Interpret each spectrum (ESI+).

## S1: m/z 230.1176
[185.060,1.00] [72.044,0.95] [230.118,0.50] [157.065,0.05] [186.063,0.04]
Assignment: Ion C14H16NO2+, likely [M+H]+ of C14H15NO2; structure open. Elutes at 13.5 min.
Peak formulas, by exact mass: 230.118: C14H16NO2+ precursor; 185.060: C12H9O2+ loss of C2H7N; 157.065: C11H9O+ loss of C3H7NO; 72.044: C3H6NO+ loss of C11H10O
Structure candidates for C14H15NO2 [M+H]+, most likely first: Cc1oc(-c2ccccc2)cc1C(=O)N(C)C (in silico), p=0.15; other, p=0.85

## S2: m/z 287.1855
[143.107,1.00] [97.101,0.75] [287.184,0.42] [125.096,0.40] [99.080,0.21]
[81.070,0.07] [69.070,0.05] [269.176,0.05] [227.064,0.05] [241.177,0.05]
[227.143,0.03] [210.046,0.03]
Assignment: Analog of Gemcabene (CC(C)(CCCCOCCCCC(C)(C)C(=O)O)C(=O)O); mass difference -16.0313, -CH4. 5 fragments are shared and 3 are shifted. That gives C15H26O5 ([M+H]+). Treat the relationship as a lead only. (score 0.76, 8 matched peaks). Elutes at 13.8 min.
Peak formulas, by exact mass: 287.184: C15H27O5+ precursor; 143.107: C8H15O2+ loss of C7H12O3; 125.096: C8H13O+ loss of C7H14O4; 99.080: C6H11O+ loss of C9H16O4; 97.101: C7H13+ loss of C8H14O5; 81.070: C6H9+; 69.070: C5H9+

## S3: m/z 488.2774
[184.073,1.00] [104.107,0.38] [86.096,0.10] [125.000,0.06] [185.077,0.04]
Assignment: [M+H]+ of LPC 16:4, C24H42NO7P (rule-based lipid annotation). Elutes at 14.5 min.
Peak formulas, by exact mass: 184.073: C5H15NO4P+; 125.000: C2H6O4P+; 104.107: C5H14NO+; 86.096: C5H12N+

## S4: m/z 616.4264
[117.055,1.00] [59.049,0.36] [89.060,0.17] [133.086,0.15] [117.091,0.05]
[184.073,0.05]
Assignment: Ion C29H62NO12+, likely [M+NH4]+ of C29H58O12; structure open. Elutes at 14.7 min.
Peak formulas, by exact mass: 133.086: C6H13O3+; 117.091: C6H13O2+; 117.055: C5H9O3+; 89.060: C4H9O2+; 59.049: C3H7O+
Structure candidates for C29H58O12 [M+NH4]+, most likely first: CC(O)COC(C)COC(C)COC(C)COC(C)COC(C)COC(C)COC(C)COC(C)COCC(=O)O (in silico), p=0.14; CC(CO)OCC(C)OCC(C)OCC(C)OCC(C)OCC(C)OCC(C)OCC(C)OCC(C)OCC(=O)O (in silico), p=0.04; other, p=0.82

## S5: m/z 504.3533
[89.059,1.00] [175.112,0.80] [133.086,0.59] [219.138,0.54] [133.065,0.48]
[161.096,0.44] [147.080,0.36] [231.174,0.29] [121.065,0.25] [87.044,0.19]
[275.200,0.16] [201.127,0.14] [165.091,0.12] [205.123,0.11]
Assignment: Ion C26H50NO8+, likely [M+NH4]+ of C26H46O8; structure open. Elutes at 14.7 min.
Peak formulas, by exact mass: 275.200: C18H27O2+; 231.174: C16H23O+; 219.138: C14H19O2+; 205.123: C13H17O2+; 201.127: C14H17O+; 175.112: C12H15O+; 165.091: C10H13O2+; 161.096: C11H13O+; 147.080: C10H11O+; 133.086: C6H13O3+; 133.065: C9H9O+; 121.065: C8H9O+; 89.059: C4H9O2+; 87.044: C4H7O2+

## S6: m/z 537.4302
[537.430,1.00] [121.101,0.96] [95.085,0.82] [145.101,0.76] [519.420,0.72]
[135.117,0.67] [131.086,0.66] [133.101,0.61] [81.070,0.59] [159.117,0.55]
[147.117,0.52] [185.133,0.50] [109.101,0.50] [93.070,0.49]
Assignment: Formula only (level 4): ion C36H57O3+; adduct uncertain. Elutes at 14.8 min.
Peak formulas, by exact mass: 537.430: C36H57O3+ precursor; 519.420: C36H55O2+ loss of H2O; 185.133: C14H17+; 159.117: C12H15+; 147.117: C11H15+; 145.101: C11H13+; 135.117: C10H15+; 133.101: C10H13+; 131.086: C10H11+; 121.101: C9H13+; 109.101: C8H13+; 95.085: C7H11+; 93.070: C7H9+; 81.070: C6H9+

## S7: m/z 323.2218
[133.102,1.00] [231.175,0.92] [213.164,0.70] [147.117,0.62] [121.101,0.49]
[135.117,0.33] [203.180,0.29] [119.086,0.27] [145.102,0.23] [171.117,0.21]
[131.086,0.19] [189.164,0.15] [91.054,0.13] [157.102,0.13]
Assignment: Ion formula C19H31O4+; adduct and structure open. Elutes at 15.5 min.
Peak formulas, by exact mass: 231.175: C16H23O+ loss of C3H8O3; 213.164: C16H21+ loss of C3H10O4; 203.180: C15H23+ loss of C4H8O4; 189.164: C14H21+ loss of C5H10O4; 171.117: C13H15+ loss of C6H16O4; 157.102: C12H13+ loss of C7H18O4; 147.117: C11H15+ loss of C8H16O4; 145.102: C11H13+ loss of C8H18O4; 135.117: C10H15+ loss of C9H16O4; 133.102: C10H13+ loss of C9H18O4; 131.086: C10H11+ loss of C9H20O4; 121.101: C9H13+; 119.086: C9H11+; 91.054: C7H7+

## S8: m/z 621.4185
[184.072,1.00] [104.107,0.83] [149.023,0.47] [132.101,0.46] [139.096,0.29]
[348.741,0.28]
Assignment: No annotation. Elutes at 15.6 min.

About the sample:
Source given for the study: environmental samples
MS platform: Q Exactive
Preparation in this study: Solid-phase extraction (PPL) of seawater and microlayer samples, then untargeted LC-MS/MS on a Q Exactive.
Sample metadata: extract: solid-phase extraction (PPL); material: total organic matter; setting: seaspray mesocosm
Dataset: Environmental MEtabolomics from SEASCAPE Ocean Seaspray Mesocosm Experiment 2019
